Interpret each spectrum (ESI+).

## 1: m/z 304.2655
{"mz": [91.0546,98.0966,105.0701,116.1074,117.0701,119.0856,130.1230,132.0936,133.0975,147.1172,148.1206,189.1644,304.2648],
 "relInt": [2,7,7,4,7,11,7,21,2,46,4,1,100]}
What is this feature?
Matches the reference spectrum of Fenpropimorph. Formula C20H33NO, ion [M+H]+, structure CC(Cc1ccc(C(C)(C)C)cc1)CN1CC(C)OC(C)C1. Retention time: 181 s.
Peaks:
  304.2648: C20H34NO+ (precursor)
  147.1172: C11H15+ (piece *Cc1ccc(C(C)(C)C)cc1)
  132.0936: C10H12+•
  130.1230: C7H16NO+ (piece *CN1CC(C)OC(C)C1)
  119.0856: C9H11+
  117.0701: C9H9+
  116.1074: C6H14NO+ (piece *N1CC(C)OC(C)C1)
  105.0701: C8H9+
  98.0966: C6H12N+
  91.0546: C7H7+ benzyl/tropylium

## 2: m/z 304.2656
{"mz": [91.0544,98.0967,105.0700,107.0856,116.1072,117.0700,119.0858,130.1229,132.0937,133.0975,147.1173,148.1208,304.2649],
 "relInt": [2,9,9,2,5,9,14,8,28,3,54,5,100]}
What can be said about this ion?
[M+H]+ of Fenpropimorph (C20H33NO); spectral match. CC(Cc1ccc(C(C)(C)C)cc1)CN1CC(C)OC(C)C1. Retention time: 181 s.
Peaks:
  304.2649: C20H34NO+ (precursor)
  147.1173: C11H15+ (piece *Cc1ccc(C(C)(C)C)cc1)
  132.0937: C10H12+•
  130.1229: C7H16NO+ (piece *CN1CC(C)OC(C)C1)
  119.0858: C9H11+
  117.0700: C9H9+
  116.1072: C6H14NO+ (piece *N1CC(C)OC(C)C1)
  107.0856: C8H11+
  105.0700: C8H9+
  98.0967: C6H12N+
  91.0544: C7H7+ benzyl/tropylium

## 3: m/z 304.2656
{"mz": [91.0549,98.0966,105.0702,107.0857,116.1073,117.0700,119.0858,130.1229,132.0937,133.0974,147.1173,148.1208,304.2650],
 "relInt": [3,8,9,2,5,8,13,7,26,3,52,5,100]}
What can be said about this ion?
Neutral formula C20H33NO ([M+H]+); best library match Fenpropimorph, SMILES CC1CN(CC(C)Cc2ccc(C(C)(C)C)cc2)CC(C)O1. Retention time: 182 s.
Peaks:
  304.2650: C20H34NO+ (precursor)
  147.1173: C11H15+ (piece *Cc1ccc(C(C)(C)C)cc1)
  132.0937: C10H12+•
  130.1229: C7H16NO+ (piece *CN1CC(C)OC(C)C1)
  119.0858: C9H11+
  117.0700: C9H9+
  116.1073: C6H14NO+ (piece *N1CC(C)OC(C)C1)
  107.0857: C8H11+
  105.0702: C8H9+
  98.0966: C6H12N+
  91.0549: C7H7+ benzyl/tropylium

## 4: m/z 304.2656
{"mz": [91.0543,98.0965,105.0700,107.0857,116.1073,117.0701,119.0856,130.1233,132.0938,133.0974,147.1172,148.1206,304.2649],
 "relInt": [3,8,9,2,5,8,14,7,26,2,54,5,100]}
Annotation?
[M+H]+, C20H33NO, CC(Cc1ccc(C(C)(C)C)cc1)CN1CC(C)OC(C)C1, Fenpropimorph [level 2]. Retention time: 182 s.
Peaks:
  304.2649: C20H34NO+ (precursor)
  147.1172: C11H15+ (piece *Cc1ccc(C(C)(C)C)cc1)
  132.0938: C10H12+•
  130.1233: C7H16NO+ (piece *CN1CC(C)OC(C)C1)
  119.0856: C9H11+
  117.0701: C9H9+
  116.1073: C6H14NO+ (piece *N1CC(C)OC(C)C1)
  107.0857: C8H11+
  105.0700: C8H9+
  98.0965: C6H12N+
  91.0543: C7H7+ benzyl/tropylium

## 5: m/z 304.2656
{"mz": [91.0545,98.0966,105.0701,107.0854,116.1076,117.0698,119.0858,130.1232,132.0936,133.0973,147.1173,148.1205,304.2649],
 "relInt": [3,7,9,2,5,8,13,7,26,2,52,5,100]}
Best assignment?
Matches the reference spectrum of Fenpropimorph. Formula C20H33NO, ion [M+H]+, structure CC(Cc1ccc(C(C)(C)C)cc1)CN1CC(C)OC(C)C1. Retention time: 183 s.
Peaks:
  304.2649: C20H34NO+ (precursor)
  147.1173: C11H15+ (piece *Cc1ccc(C(C)(C)C)cc1)
  132.0936: C10H12+•
  130.1232: C7H16NO+ (piece *CN1CC(C)OC(C)C1)
  119.0858: C9H11+
  117.0698: C9H9+
  116.1076: C6H14NO+ (piece *N1CC(C)OC(C)C1)
  107.0854: C8H11+
  105.0701: C8H9+
  98.0966: C6H12N+
  91.0545: C7H7+ benzyl/tropylium

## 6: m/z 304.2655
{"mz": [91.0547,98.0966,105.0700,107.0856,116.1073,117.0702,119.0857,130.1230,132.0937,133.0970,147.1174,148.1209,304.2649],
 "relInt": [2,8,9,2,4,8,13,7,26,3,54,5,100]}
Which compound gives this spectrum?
Level 2: Fenpropimorph | C20H33NO | [M+H]+ | CC(Cc1ccc(C(C)(C)C)cc1)CN1CC(C)OC(C)C1. Retention time: 183 s.
Peaks:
  304.2649: C20H34NO+ (precursor)
  147.1174: C11H15+ (piece *Cc1ccc(C(C)(C)C)cc1)
  132.0937: C10H12+•
  130.1230: C7H16NO+ (piece *CN1CC(C)OC(C)C1)
  119.0857: C9H11+
  117.0702: C9H9+
  116.1073: C6H14NO+ (piece *N1CC(C)OC(C)C1)
  107.0856: C8H11+
  105.0700: C8H9+
  98.0966: C6H12N+
  91.0547: C7H7+ benzyl/tropylium

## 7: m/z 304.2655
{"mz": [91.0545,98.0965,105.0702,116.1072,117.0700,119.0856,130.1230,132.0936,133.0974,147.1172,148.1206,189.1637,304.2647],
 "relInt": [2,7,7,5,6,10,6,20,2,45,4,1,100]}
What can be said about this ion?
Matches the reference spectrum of Fenpropimorph. Formula C20H33NO, ion [M+H]+, structure CC(Cc1ccc(C(C)(C)C)cc1)CN1CC(C)OC(C)C1. Retention time: 184 s.
Peaks:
  304.2647: C20H34NO+ (precursor)
  147.1172: C11H15+ (piece *Cc1ccc(C(C)(C)C)cc1)
  132.0936: C10H12+•
  130.1230: C7H16NO+ (piece *CN1CC(C)OC(C)C1)
  119.0856: C9H11+
  117.0700: C9H9+
  116.1072: C6H14NO+ (piece *N1CC(C)OC(C)C1)
  105.0702: C8H9+
  98.0965: C6H12N+
  91.0545: C7H7+ benzyl/tropylium

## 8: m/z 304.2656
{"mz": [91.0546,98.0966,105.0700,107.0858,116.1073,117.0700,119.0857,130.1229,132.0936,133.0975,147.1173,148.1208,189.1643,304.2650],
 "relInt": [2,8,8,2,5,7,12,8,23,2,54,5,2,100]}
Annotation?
Fenpropimorph, C20H33NO, [M+H]+, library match (level 2). SMILES C1C(C)OC(C)CN1CC(C)Cc1ccc(C(C)(C)C)cc1. Retention time: 186 s.
Peaks:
  304.2650: C20H34NO+ (precursor)
  147.1173: C11H15+ (piece *Cc1ccc(C(C)(C)C)cc1)
  132.0936: C10H12+•
  130.1229: C7H16NO+ (piece *CN1CC(C)OC(C)C1)
  119.0857: C9H11+
  117.0700: C9H9+
  116.1073: C6H14NO+ (piece *N1CC(C)OC(C)C1)
  107.0858: C8H11+
  105.0700: C8H9+
  98.0966: C6H12N+
  91.0546: C7H7+ benzyl/tropylium

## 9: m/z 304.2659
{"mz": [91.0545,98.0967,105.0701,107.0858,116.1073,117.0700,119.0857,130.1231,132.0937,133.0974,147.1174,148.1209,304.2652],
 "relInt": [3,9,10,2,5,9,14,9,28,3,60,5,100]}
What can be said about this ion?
Neutral formula C20H33NO ([M+H]+); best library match Fenpropimorph, SMILES CC(Cc1ccc(C(C)(C)C)cc1)CN1CC(C)OC(C)C1. Retention time: 186 s.
Peaks:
  304.2652: C20H34NO+ (precursor)
  147.1174: C11H15+ (piece *Cc1ccc(C(C)(C)C)cc1)
  132.0937: C10H12+•
  130.1231: C7H16NO+ (piece *CN1CC(C)OC(C)C1)
  119.0857: C9H11+
  117.0700: C9H9+
  116.1073: C6H14NO+ (piece *N1CC(C)OC(C)C1)
  107.0858: C8H11+
  105.0701: C8H9+
  98.0967: C6H12N+
  91.0545: C7H7+ benzyl/tropylium

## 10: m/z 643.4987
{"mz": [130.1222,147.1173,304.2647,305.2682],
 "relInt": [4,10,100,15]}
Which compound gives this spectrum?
Not annotated. Retention time: 188 s.

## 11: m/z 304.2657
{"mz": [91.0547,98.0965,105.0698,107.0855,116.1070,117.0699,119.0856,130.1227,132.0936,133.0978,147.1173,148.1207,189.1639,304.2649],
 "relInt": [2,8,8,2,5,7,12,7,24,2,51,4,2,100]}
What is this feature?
Fenpropimorph, C20H33NO, [M+H]+, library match (level 2). SMILES CC(Cc1ccc(C(C)(C)C)cc1)CN1CC(C)OC(C)C1 Co-elutes with scan 10, which gives this ion as a fragment: possibly formed in the source. Retention time: 189 s.
Peaks:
  304.2649: C20H34NO+ (precursor)
  147.1173: C11H15+ (piece *Cc1ccc(C(C)(C)C)cc1)
  132.0936: C10H12+•
  130.1227: C7H16NO+ (piece *CN1CC(C)OC(C)C1)
  119.0856: C9H11+
  117.0699: C9H9+
  116.1070: C6H14NO+ (piece *N1CC(C)OC(C)C1)
  107.0855: C8H11+
  105.0698: C8H9+
  98.0965: C6H12N+
  91.0547: C7H7+ benzyl/tropylium

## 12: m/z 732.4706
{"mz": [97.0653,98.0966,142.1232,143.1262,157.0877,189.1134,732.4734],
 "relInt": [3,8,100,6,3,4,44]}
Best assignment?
C41H65NO10, seen as [M+H]+. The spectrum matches Spinosyn A, CCC1CCCC(OC2CCC(N(C)C)C(C)O2)C(C)C(=O)C2=CC3C(C=CC4CC(OC5OC(C)C(OC)C(OC)C5OC)CC43)C2CC(=O)O1 (MSI level 2). No standard was run, so an isomer is possible. Retention time: 194 s.
Peaks:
  732.4734: C41H66NO10+ (precursor)
  189.1134: C9H17O4+
  142.1232: C8H16NO+
  98.0966: C6H12N+
  97.0653: C6H9O+

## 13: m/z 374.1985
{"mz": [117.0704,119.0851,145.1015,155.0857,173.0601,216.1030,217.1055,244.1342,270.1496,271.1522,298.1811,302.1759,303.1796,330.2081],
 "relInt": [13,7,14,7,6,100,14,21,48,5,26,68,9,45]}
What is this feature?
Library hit: Spirotetramat; C21H27NO5; [M+H]+; CCOC(=O)OC1=C(c2cc(C)ccc2C)C(=O)NC12CCC(OC)CC2. Retention time: 194 s.
Peaks:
  330.2081: C20H28NO3+ (CO2 lost)
  302.1759: C18H24NO3+ (piece *OC1=C(c2cc(C)ccc2C)C(=O)NC12CCC(OC)CC2)
  298.1811: C19H24NO2+ (C2H4O3 lost)
  270.1496: C17H20NO2+
  244.1342: C15H18NO2+
  216.1030: C13H14NO2+
  173.0601: C11H9O2+
  155.0857: C12H11+
  145.1015: C11H13+
  119.0851: C9H11+
  117.0704: C9H9+

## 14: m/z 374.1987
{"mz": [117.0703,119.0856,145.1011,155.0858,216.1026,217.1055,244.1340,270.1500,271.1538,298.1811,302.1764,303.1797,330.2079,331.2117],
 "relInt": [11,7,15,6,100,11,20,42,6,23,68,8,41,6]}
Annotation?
[M+H]+ of Spirotetramat (C21H27NO5); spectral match. CCOC(=O)OC1=C(c2cc(C)ccc2C)C(=O)NC12CCC(OC)CC2. Retention time: 197 s.
Peaks:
  330.2079: C20H28NO3+ (CO2 lost)
  302.1764: C18H24NO3+ (piece *OC1=C(c2cc(C)ccc2C)C(=O)NC12CCC(OC)CC2)
  298.1811: C19H24NO2+ (C2H4O3 lost)
  270.1500: C17H20NO2+
  244.1340: C15H18NO2+
  216.1026: C13H14NO2+
  155.0858: C12H11+
  145.1011: C11H13+
  119.0856: C9H11+
  117.0703: C9H9+

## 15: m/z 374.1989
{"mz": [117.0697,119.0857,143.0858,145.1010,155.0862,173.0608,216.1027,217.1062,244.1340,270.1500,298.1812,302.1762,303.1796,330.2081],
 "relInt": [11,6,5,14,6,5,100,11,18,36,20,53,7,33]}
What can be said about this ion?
Neutral formula C21H27NO5 ([M+H]+); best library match Spirotetramat, SMILES CCOC(=O)OC1=C(c2cc(C)ccc2C)C(=O)NC12CCC(OC)CC2. Isomers are not excluded. Retention time: 198 s.
Peaks:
  330.2081: C20H28NO3+ (CO2 lost)
  302.1762: C18H24NO3+ (piece *OC1=C(c2cc(C)ccc2C)C(=O)NC12CCC(OC)CC2)
  298.1812: C19H24NO2+ (C2H4O3 lost)
  270.1500: C17H20NO2+
  244.1340: C15H18NO2+
  216.1027: C13H14NO2+
  173.0608: C11H9O2+
  155.0862: C12H11+
  145.1010: C11H13+
  143.0858: C11H11+
  119.0857: C9H11+
  117.0697: C9H9+

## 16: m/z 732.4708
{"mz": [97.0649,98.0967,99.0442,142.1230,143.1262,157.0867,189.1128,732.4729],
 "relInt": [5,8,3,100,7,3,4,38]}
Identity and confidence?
Level 2: Spinosyn A | C41H65NO10 | [M+H]+ | C1(N(C)C)CCC(OC2CCCC(CC)OC(=O)CC3C(=CC4C3C=CC3CC(OC5OC(C)C(OC)C(OC)C5OC)CC34)C(=O)C2C)OC1C No standard was run, so an isomer is possible. Retention time: 199 s.
Peaks:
  732.4729: C41H66NO10+ (precursor)
  189.1128: C9H17O4+
  157.0867: C8H13O3+
  142.1230: C8H16NO+
  99.0442: C5H7O2+
  98.0967: C6H12N+
  97.0649: C6H9O+

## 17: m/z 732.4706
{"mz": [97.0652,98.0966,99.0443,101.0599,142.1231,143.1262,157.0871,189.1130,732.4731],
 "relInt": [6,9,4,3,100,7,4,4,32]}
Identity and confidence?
[M+H]+, C41H65NO10, C1(OC2OC(C)C(OC)C(OC)C2OC)CC2C=CC3C4CC(=O)OC(CC)CCCC(OC5CCC(N(C)C)C(C)O5)C(C)C(=O)C4=CC3C2C1, Spinosyn A [level 2] A positional isomer or stereoisomer could give the same spectrum. Retention time: 200 s.
Peaks:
  732.4731: C41H66NO10+ (precursor)
  189.1130: C9H17O4+
  157.0871: C8H13O3+
  142.1231: C8H16NO+
  101.0599: C5H9O2+
  99.0443: C5H7O2+
  98.0966: C6H12N+
  97.0652: C6H9O+

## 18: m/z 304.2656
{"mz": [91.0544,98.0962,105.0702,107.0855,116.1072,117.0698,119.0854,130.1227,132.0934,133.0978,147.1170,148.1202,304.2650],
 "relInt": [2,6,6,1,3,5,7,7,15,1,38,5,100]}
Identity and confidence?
C20H33NO, seen as [M+H]+; assigned to Fenpropimorph, CC(Cc1ccc(C(C)(C)C)cc1)CN1CC(C)OC(C)C1. Likely class: Benzene and substituted derivatives. Retention time: 203 s.
Ranked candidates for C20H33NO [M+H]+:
  Fenpropimorph, CC(Cc1ccc(C(C)(C)C)cc1)CN1CC(C)OC(C)C1, p=1.00
  other, p=0.00
Peaks:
  304.2650: C20H34NO+ (precursor)
  147.1170: C11H15+ (piece *Cc1ccc(C(C)(C)C)cc1)
  132.0934: C10H12+•
  130.1227: C7H16NO+ (piece *CN1CC(C)OC(C)C1)
  119.0854: C9H11+
  117.0698: C9H9+
  116.1072: C6H14NO+ (piece *N1CC(C)OC(C)C1)
  105.0702: C8H9+
  98.0962: C6H12N+
  91.0544: C7H7+ benzyl/tropylium

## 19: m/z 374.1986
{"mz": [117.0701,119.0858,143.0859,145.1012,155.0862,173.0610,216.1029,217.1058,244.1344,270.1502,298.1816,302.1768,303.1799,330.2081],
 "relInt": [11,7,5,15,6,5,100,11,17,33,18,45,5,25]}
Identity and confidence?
[M+H]+ of Spirotetramat (C21H27NO5); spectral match. CCOC(=O)OC1=C(c2cc(C)ccc2C)C(=O)NC12CCC(OC)CC2. Retention time: 206 s.
Peaks:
  330.2081: C20H28NO3+ (CO2 lost)
  302.1768: C18H24NO3+ (piece *OC1=C(c2cc(C)ccc2C)C(=O)NC12CCC(OC)CC2)
  298.1816: C19H24NO2+ (C2H4O3 lost)
  270.1502: C17H20NO2+
  244.1344: C15H18NO2+
  216.1029: C13H14NO2+
  173.0610: C11H9O2+
  155.0862: C12H11+
  145.1012: C11H13+
  143.0859: C11H11+
  119.0858: C9H11+
  117.0701: C9H9+

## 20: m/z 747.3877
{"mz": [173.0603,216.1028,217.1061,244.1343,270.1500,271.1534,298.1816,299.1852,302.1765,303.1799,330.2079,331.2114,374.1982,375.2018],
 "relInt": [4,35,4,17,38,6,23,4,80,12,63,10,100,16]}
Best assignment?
No confident match or formula. Retention time: 206 s.

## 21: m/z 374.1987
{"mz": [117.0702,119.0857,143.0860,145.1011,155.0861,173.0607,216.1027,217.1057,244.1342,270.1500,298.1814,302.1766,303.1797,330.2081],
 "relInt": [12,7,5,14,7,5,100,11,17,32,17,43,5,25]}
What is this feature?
C21H27NO5, seen as [M+H]+. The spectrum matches Spirotetramat, CCOC(=O)OC1=C(c2cc(C)ccc2C)C(=O)NC12CCC(OC)CC2 (MSI level 2). Retention time: 207 s.
Peaks:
  330.2081: C20H28NO3+ (CO2 lost)
  302.1766: C18H24NO3+ (piece *OC1=C(c2cc(C)ccc2C)C(=O)NC12CCC(OC)CC2)
  298.1814: C19H24NO2+ (C2H4O3 lost)
  270.1500: C17H20NO2+
  244.1342: C15H18NO2+
  216.1027: C13H14NO2+
  173.0607: C11H9O2+
  155.0861: C12H11+
  145.1011: C11H13+
  143.0860: C11H11+
  119.0857: C9H11+
  117.0702: C9H9+

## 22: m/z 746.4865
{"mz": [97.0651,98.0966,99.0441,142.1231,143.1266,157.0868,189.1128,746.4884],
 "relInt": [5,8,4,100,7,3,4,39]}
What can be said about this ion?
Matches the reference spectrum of Spinosyn D. Formula C42H67NO10, ion [M+H]+, structure C12C=C3C(=O)C(C)C(OC4CCC(N(C)C)C(C)O4)CCCC(CC)OC(=O)CC3C1C=C(C)C1CC(OC3OC(C)C(OC)C(OC)C3OC)CC12. Regioisomers cannot be ruled out by MS2. Retention time: 210 s.
Peaks:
  746.4884: C42H68NO10+ (precursor)
  189.1128: C9H17O4+
  157.0868: C8H13O3+
  142.1231: C8H16NO+
  99.0441: C5H7O2+
  98.0966: C6H12N+
  97.0651: C6H9O+

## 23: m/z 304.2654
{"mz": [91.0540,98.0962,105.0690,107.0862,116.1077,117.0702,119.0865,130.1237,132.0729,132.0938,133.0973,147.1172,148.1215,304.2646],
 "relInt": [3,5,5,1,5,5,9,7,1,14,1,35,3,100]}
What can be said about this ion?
C20H33NO, seen as [M+H]+; assigned to Fenpropimorph, CC(Cc1ccc(C(C)(C)C)cc1)CN1CC(C)OC(C)C1. Retention time: 211 s.
Ranked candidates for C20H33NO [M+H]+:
  Fenpropimorph, CC(Cc1ccc(C(C)(C)C)cc1)CN1CC(C)OC(C)C1, p=1.00
  other, p=0.00
Peaks:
  304.2646: C20H34NO+ (precursor)
  147.1172: C11H15+ (piece *Cc1ccc(C(C)(C)C)cc1)
  132.0938: C10H12+•
  130.1237: C7H16NO+ (piece *CN1CC(C)OC(C)C1)
  119.0865: C9H11+
  117.0702: C9H9+
  116.1077: C6H14NO+ (piece *N1CC(C)OC(C)C1)
  98.0962: C6H12N+
  91.0540: C7H7+ benzyl/tropylium

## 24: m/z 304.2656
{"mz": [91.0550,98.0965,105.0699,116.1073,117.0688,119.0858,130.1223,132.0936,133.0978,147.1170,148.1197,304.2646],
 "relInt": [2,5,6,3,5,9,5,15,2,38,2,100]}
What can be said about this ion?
C20H33NO, seen as [M+H]+; assigned to Fenpropimorph, CC(Cc1ccc(C(C)(C)C)cc1)CN1CC(C)OC(C)C1. Likely class: Benzene and substituted derivatives. Retention time: 212 s.
Ranked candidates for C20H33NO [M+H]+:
  Fenpropimorph, CC(Cc1ccc(C(C)(C)C)cc1)CN1CC(C)OC(C)C1, p=1.00
  other, p=0.00
Peaks:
  304.2646: C20H34NO+ (precursor)
  147.1170: C11H15+ (piece *Cc1ccc(C(C)(C)C)cc1)
  132.0936: C10H12+•
  130.1223: C7H16NO+ (piece *CN1CC(C)OC(C)C1)
  119.0858: C9H11+
  116.1073: C6H14NO+ (piece *N1CC(C)OC(C)C1)
  105.0699: C8H9+
  98.0965: C6H12N+
  91.0550: C7H7+ benzyl/tropylium

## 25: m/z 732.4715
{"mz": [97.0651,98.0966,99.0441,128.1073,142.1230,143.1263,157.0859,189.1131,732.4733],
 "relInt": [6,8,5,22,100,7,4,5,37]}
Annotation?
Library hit: Spinosyn A; C41H65NO10; [M+H]+; CCC1CCCC(OC2CCC(N(C)C)C(C)O2)C(C)C(=O)C2=CC3C(C=CC4CC(OC5OC(C)C(OC)C(OC)C5OC)CC43)C2CC(=O)O1. No standard was run, so an isomer is possible. Retention time: 215 s.
Peaks:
  732.4733: C41H66NO10+ (precursor)
  189.1131: C9H17O4+
  157.0859: C8H13O3+
  142.1230: C8H16NO+
  99.0441: C5H7O2+
  98.0966: C6H12N+
  97.0651: C6H9O+

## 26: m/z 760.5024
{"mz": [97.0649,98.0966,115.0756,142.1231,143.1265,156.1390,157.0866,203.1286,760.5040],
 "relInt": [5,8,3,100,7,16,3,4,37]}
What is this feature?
Composition C43H70NO10+; not identified further. Retention time: 222 s.
Peaks:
  760.5040: C43H70NO10+ (precursor)
  203.1286: C10H19O4+
  156.1390: C9H18NO+
  142.1231: C8H16NO+
  98.0966: C6H12N+
  97.0649: C6H9O+

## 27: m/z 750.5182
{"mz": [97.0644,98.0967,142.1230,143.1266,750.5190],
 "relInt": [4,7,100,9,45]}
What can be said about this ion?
Composition C42H72NO10+; not identified further. Likely class: Organooxygen compounds. Retention time: 224 s.
Peaks:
  750.5190: C42H72NO10+ (precursor)
  142.1230: C8H16NO+
  98.0967: C6H12N+

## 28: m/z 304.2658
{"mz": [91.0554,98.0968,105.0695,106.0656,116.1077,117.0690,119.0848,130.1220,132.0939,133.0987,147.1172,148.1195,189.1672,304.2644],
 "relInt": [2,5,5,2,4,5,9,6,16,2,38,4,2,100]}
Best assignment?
C20H33NO, seen as [M+H]+; assigned to Fenpropimorph, CC(Cc1ccc(C(C)(C)C)cc1)CN1CC(C)OC(C)C1. Likely class: Benzene and substituted derivatives. Retention time: 225 s.
Ranked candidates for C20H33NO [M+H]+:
  Fenpropimorph, CC(Cc1ccc(C(C)(C)C)cc1)CN1CC(C)OC(C)C1, p=1.00
  other, p=0.00
Peaks:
  304.2644: C20H34NO+ (precursor)
  147.1172: C11H15+ (piece *Cc1ccc(C(C)(C)C)cc1)
  132.0939: C10H12+•
  130.1220: C7H16NO+ (piece *CN1CC(C)OC(C)C1)
  116.1077: C6H14NO+ (piece *N1CC(C)OC(C)C1)
  106.0656: C7H8N+
  105.0695: C8H9+
  98.0968: C6H12N+
  91.0554: C7H7+ benzyl/tropylium

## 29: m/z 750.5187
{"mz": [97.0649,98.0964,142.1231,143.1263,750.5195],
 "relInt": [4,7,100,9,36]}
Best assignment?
Composition C42H72NO10+; not identified further. Likely class: Organooxygen compounds. Retention time: 226 s.
Peaks:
  750.5195: C42H72NO10+ (precursor)
  142.1231: C8H16NO+
  98.0964: C6H12N+
  97.0649: C6H9O+

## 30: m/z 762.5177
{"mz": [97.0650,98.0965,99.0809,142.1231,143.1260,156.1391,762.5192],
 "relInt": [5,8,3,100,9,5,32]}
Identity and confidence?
Composition C43H72NO10+; not identified further. Likely class: Organooxygen compounds. Retention time: 231 s.
Peaks:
  762.5192: C43H72NO10+ (precursor)
  156.1391: C9H18NO+
  142.1231: C8H16NO+
  98.0965: C6H12N+
  97.0650: C6H9O+

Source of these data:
Acquired on: maXis
This injection: run type: standard; material: pesticide standard mix 7; method: LC-MS/MS, qTOF maXis II HD
Project: Pesticide standards on the qTOF Maxis II HD in positive and negative ionisation mode. Collected for the EU project 3D-Plant2Cells
Repository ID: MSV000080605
